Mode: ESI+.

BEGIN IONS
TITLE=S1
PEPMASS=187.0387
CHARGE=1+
56.965 38
59.994 27
81.005 33
84.960 42
114.994 31
131.049 239 C9H7O+ (C2O2 lost)
143.049 35 C10H7O+ (CO2 lost)
154.028 44
155.017 58
159.044 308 C10H7O2+ (CO lost)
163.033 56
175.034 74
187.039 999 C11H7O3+ (precursor)
END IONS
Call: The ion is C11H7O3+. Possibly formed in the source. Estimated probability 0.98. Elutes at 320 s.

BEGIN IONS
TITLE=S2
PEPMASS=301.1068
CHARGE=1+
55.055 421 C4H7+
83.049 999 C5H7O+
189.054 45 C11H9O3+
217.049 61 C12H9O4+ (C5H8O lost)
219.065 325 C12H11O4+ (C5H6O lost)
273.112 136 C16H17O4+ (CO lost)
301.107 438 C17H17O5+ (precursor)
END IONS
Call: The ion is C17H17O5+. Estimated probability 0.99. Elutes at 329 s.

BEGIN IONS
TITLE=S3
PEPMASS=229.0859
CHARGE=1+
55.055 49 C4H7+
56.907 56
57.070 268
85.065 107
115.054 69
131.049 274 C9H7O+ (C5H6O2 lost)
143.049 96
159.044 999 C10H7O2+ (C4H6O lost)
161.060 77
173.059 264 C11H9O2+ (C3H4O lost)
175.039 433 C10H7O3+ (C4H6 lost)
184.039 169
187.039 812 C11H7O3+ (C3H6 lost)
189.054 937 C11H9O3+ (C3H4 lost)
201.055 128 C12H9O3+ (C2H4 lost)
229.085 746 C14H13O3+ (precursor)
END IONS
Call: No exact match. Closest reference: Meranzin, COc1ccc2ccc(=O)oc2c1CC1OC1(C)C ([M+H-H2O]+ 243.1016), shifted by -14.0157 (-CH2). Ion formula C14H13O3+. The link is tentative. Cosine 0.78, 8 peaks. Elutes at 317 s.

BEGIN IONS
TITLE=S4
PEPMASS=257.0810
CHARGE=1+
119.049 56 C8H7O+
123.044 31 C7H7O2+
137.023 901 C7H5O3+
147.044 476 C9H7O2+
163.039 39 C9H7O3+ (C6H6O lost)
211.075 83 C14H11O2+ (CH2O2 lost)
239.070 88 C15H11O3+ (H2O lost)
242.057 41
257.081 999 C15H13O4+ (precursor)
END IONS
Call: [M+H]+, C15H12O4, O=C(C=Cc1ccc(O)cc1)c1ccc(O)cc1O, isoliquiritigenin [level 2] Alternative with the same formula: Liquiritigenin (O=C1CC(c2ccc(O)cc2)Oc2cc(O)ccc21). (Phenylpropanoids and polyketides / Linear 1,3-diarylpropanoids). Elutes at 343 s.

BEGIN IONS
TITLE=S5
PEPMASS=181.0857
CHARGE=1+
84.960 41
91.054 35 C7H7+ (C3H6O3 lost)
108.057 36
136.052 233 C8H8O2+•
138.067 46
151.075 985 C9H11O2+ (CH2O lost)
153.091 58
169.086 31
181.086 999 C10H13O3+ (precursor)
END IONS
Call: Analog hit: (3,5-dimethoxyphenyl)methan-1-ol | COc1cc(CO)cc(OC)c1 | [M+H]+ | delta +12.0000 | +C. Formula C10H12O3, [M+H]+. The formula is firmer than the structure. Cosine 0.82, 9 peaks. Elutes at 331 s.

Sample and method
Instrument: Q Exactive
Preparation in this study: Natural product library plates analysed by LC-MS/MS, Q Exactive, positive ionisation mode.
Run details: material: natural product library plate; method: Q Exactive, positive mode
Data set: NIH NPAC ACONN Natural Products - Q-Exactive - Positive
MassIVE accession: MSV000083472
